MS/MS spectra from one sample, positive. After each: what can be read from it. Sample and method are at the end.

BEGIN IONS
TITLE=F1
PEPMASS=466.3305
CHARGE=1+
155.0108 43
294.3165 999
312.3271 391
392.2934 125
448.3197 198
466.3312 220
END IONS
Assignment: Likely formula C23H48NO6P ([M+H]+, ion C23H49NO6P+). Likely class: Glycerophospholipids. It comes off at 619 s.
Peak assignments: 155.0108: C3H8O5P+; 294.3165: C20H40N+; 312.3271: C20H42NO+; 392.2934: C20H43NO4P+; 448.3197: C23H47NO5P+; 466.3312: C23H49NO6P+ (precursor)

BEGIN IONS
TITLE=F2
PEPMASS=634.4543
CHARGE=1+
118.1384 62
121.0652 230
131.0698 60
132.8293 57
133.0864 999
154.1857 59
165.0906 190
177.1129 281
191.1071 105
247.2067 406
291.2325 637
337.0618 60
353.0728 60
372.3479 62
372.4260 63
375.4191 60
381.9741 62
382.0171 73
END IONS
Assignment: Nonoxynol-9, CCCCCCCCCc1ccc(OCCOCCOCCOCCOCCOCCOCCOCCOCCO)cc1 or a close isomer (C33H60O10, [M+NH4]+). Likely class: Phenol ethers. It comes off at 642 s.
Ranked candidates for C33H60O10 [M+NH4]+: Nonoxynol-9, CCCCCCCCCc1ccc(OCCOCCOCCOCCOCCOCCOCCOCCOCCO)cc1 (0.32); CCC(C)CC(C)(CC)c1ccc(OCCOCCOCCOCCOCCOCCOCCOCCOCCO)cc1 (0.06); CCC(C)CCC(CC)c1ccc(OCCOCCOCCOCCOCCOCCOCCOCCOCCO)cc1 (0.05); CCCCCCC(C)(C)c1ccc(OCCOCCOCCOCCOCCOCCOCCOCCOCCO)cc1 (0.04); not listed (0.53)
Peak assignments: 121.0652: C8H9O+; 131.0698: C6H11O3+; 133.0864: C6H13O3+; 165.0906: C10H13O2+; 177.1129: C8H17O4+; 191.1071: C12H15O2+; 247.2067: C17H27O+; 291.2325: C19H31O2+; 372.3479: C22H46NO3+

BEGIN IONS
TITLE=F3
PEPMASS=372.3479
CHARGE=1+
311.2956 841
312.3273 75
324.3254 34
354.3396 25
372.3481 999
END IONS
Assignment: Ion formula C22H46NO3+; adduct and structure open. It comes off at 672 s.
Peak assignments: 311.2956: C20H39O2+; 312.3273: C20H42NO+; 372.3481: C22H46NO3+ (precursor)

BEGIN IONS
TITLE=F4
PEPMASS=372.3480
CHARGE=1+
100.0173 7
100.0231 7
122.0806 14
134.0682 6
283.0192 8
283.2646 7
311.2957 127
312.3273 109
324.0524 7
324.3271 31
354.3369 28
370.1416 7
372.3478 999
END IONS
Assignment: Likely formula C22H45NO3 ([M+H]+, ion C22H46NO3+). It comes off at 682 s.
Peak assignments: 122.0806: C4H12NO3+; 283.2646: C18H35O2+; 311.2957: C20H39O2+; 312.3273: C20H42NO+; 324.3271: C21H42NO+; 354.3369: C22H44NO2+; 372.3478: C22H46NO3+ (precursor)

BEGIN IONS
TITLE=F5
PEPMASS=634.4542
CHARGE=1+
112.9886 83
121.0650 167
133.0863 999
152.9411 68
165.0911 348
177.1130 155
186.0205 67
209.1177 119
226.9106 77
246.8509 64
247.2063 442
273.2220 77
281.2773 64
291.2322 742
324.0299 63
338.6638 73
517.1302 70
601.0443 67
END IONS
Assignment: Nonoxynol-9, CCCCCCCCCc1ccc(OCCOCCOCCOCCOCCOCCOCCOCCOCCO)cc1 or a close isomer (C33H60O10, [M+NH4]+). Likely class: Phenol ethers. It comes off at 690 s.
Ranked candidates for C33H60O10 [M+NH4]+: Nonoxynol-9, CCCCCCCCCc1ccc(OCCOCCOCCOCCOCCOCCOCCOCCOCCO)cc1 (0.32); CCC(C)CC(C)(CC)c1ccc(OCCOCCOCCOCCOCCOCCOCCOCCOCCO)cc1 (0.06); CCC(C)CCC(CC)c1ccc(OCCOCCOCCOCCOCCOCCOCCOCCOCCO)cc1 (0.05); CCCCCCC(C)(C)c1ccc(OCCOCCOCCOCCOCCOCCOCCOCCOCCO)cc1 (0.04); not listed (0.53)
Peak assignments: 121.0650: C8H9O+; 133.0863: C6H13O3+; 165.0911: C10H13O2+; 177.1130: C8H17O4+; 209.1177: C12H17O3+; 247.2063: C17H27O+; 273.2220: C19H29O+; 291.2322: C19H31O2+

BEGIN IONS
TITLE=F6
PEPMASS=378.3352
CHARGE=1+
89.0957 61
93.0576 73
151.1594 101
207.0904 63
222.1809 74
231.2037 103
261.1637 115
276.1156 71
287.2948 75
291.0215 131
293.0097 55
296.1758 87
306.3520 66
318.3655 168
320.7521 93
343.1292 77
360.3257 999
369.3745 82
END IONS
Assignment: Ion formula C22H45NNaO2+; adduct and structure open. This ion alone may not settle the call. It comes off at 700 s.
Peak assignments: 89.0957: C5H13O+; 287.2948: C18H39O2+; 360.3257: C22H43NNaO+

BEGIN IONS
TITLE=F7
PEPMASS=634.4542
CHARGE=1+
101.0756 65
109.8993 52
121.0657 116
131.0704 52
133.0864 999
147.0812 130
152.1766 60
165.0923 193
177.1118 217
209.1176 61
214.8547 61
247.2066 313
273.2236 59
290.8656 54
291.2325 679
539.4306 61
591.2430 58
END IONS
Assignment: Nonoxynol-9, CCCCCCCCCc1ccc(OCCOCCOCCOCCOCCOCCOCCOCCOCCO)cc1 or a close isomer (C33H60O10, [M+NH4]+). Likely class: Phenol ethers. It comes off at 700 s.
Ranked candidates for C33H60O10 [M+NH4]+: Nonoxynol-9, CCCCCCCCCc1ccc(OCCOCCOCCOCCOCCOCCOCCOCCOCCO)cc1 (0.33); CCC(C)CC(C)(CC)c1ccc(OCCOCCOCCOCCOCCOCCOCCOCCOCCO)cc1 (0.06); CCC(C)CCC(CC)c1ccc(OCCOCCOCCOCCOCCOCCOCCOCCOCCO)cc1 (0.05); CCCCCCC(C)(C)c1ccc(OCCOCCOCCOCCOCCOCCOCCOCCOCCO)cc1 (0.04); not listed (0.52)
Peak assignments: 121.0657: C8H9O+; 131.0704: C6H11O3+; 133.0864: C6H13O3+; 147.0812: C10H11O+; 165.0923: C10H13O2+; 177.1118: C8H17O4+; 209.1176: C12H17O3+; 247.2066: C17H27O+; 291.2325: C19H31O2+; 539.4306: C32H59O6+

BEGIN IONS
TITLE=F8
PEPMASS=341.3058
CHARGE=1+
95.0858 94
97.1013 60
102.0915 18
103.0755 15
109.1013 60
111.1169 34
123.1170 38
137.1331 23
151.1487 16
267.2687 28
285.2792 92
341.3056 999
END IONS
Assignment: Ion formula C21H41O3+; adduct and structure open. Likely class: Glycerolipids. It comes off at 720 s.
Peak assignments: 95.0858: C7H11+; 97.1013: C7H13+; 103.0755: C5H11O2+; 109.1013: C8H13+; 111.1169: C8H15+; 123.1170: C9H15+; 137.1331: C10H17+; 151.1487: C11H19+; 267.2687: C18H35O+; 285.2792: C18H37O2+; 341.3056: C21H41O3+ (precursor)

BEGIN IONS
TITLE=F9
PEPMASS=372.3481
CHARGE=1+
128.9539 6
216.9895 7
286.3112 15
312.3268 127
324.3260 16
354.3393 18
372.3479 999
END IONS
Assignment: Ion formula C22H46NO3+; adduct and structure open. It comes off at 753 s.
Ranked candidates for C22H45NO3 [M+H]+: N,N-bis(2-hydroxyethyl)octadec-9-en-1-amine oxide, CCCCCCCCC=CCCCCCCCC[N+]([O-])(CCO)CCO (0.24); not listed (0.76)
Peak assignments: 286.3112: C18H40NO+; 312.3268: C20H42NO+; 372.3479: C22H46NO3+ (precursor)

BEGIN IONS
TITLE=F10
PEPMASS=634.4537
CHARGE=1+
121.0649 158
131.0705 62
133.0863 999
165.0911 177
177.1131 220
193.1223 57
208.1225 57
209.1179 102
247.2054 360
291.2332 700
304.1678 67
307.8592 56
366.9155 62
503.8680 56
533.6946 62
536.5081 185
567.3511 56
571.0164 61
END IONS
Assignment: Nonoxynol-9, CCCCCCCCCc1ccc(OCCOCCOCCOCCOCCOCCOCCOCCOCCO)cc1 or a close isomer (C33H60O10, [M+NH4]+). Likely class: Phenol ethers. It comes off at 768 s.
Ranked candidates for C33H60O10 [M+NH4]+: Nonoxynol-9, CCCCCCCCCc1ccc(OCCOCCOCCOCCOCCOCCOCCOCCOCCO)cc1 (0.32); CCC(C)CC(C)(CC)c1ccc(OCCOCCOCCOCCOCCOCCOCCOCCOCCO)cc1 (0.06); CCC(C)CCC(CC)c1ccc(OCCOCCOCCOCCOCCOCCOCCOCCOCCO)cc1 (0.05); CCCCCCC(C)(C)c1ccc(OCCOCCOCCOCCOCCOCCOCCOCCOCCO)cc1 (0.04); not listed (0.53)
Peak assignments: 121.0649: C8H9O+; 131.0705: C6H11O3+; 133.0863: C6H13O3+; 165.0911: C10H13O2+; 177.1131: C8H17O4+; 193.1223: C12H17O2+; 209.1179: C12H17O3+; 247.2054: C17H27O+; 291.2332: C19H31O2+

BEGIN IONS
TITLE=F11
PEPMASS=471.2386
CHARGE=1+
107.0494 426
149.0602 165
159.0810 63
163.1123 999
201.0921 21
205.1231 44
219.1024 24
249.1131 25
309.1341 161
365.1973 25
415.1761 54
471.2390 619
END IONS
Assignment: Ion formula C27H35O7+; adduct and structure open. It comes off at 791 s.
Peak assignments: 107.0494: C7H7O+; 149.0602: C9H9O2+; 159.0810: C11H11O+; 163.1123: C11H15O+; 205.1231: C13H17O2+; 309.1341: C16H21O6+; 415.1761: C23H27O7+; 471.2390: C27H35O7+ (precursor)

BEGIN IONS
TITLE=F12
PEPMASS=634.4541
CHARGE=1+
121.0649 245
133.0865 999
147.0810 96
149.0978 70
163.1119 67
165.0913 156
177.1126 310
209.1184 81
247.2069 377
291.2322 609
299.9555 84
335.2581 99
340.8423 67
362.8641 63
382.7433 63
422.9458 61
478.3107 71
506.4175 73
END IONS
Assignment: Nonoxynol-9, CCCCCCCCCc1ccc(OCCOCCOCCOCCOCCOCCOCCOCCOCCO)cc1 or a close isomer (C33H60O10, [M+NH4]+). Likely class: Phenol ethers. It comes off at 827 s.
Ranked candidates for C33H60O10 [M+NH4]+: Nonoxynol-9, CCCCCCCCCc1ccc(OCCOCCOCCOCCOCCOCCOCCOCCOCCO)cc1 (0.32); CCC(C)CC(C)(CC)c1ccc(OCCOCCOCCOCCOCCOCCOCCOCCOCCO)cc1 (0.06); CCC(C)CCC(CC)c1ccc(OCCOCCOCCOCCOCCOCCOCCOCCOCCO)cc1 (0.05); CCCCCCC(C)(C)c1ccc(OCCOCCOCCOCCOCCOCCOCCOCCOCCO)cc1 (0.04); not listed (0.53)
Peak assignments: 121.0649: C8H9O+; 133.0865: C6H13O3+; 147.0810: C10H11O+; 163.1119: C11H15O+; 165.0913: C10H13O2+; 177.1126: C8H17O4+; 209.1184: C12H17O3+; 247.2069: C17H27O+; 291.2322: C19H31O2+; 335.2581: C21H35O3+

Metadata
Source: Homo sapiens
Acquired on: LTQ Orbitrap Velos
Run details: strain: HEK293T; treatment: viral protein NSP2 plasmid; material: cells; time: 48 h
Project: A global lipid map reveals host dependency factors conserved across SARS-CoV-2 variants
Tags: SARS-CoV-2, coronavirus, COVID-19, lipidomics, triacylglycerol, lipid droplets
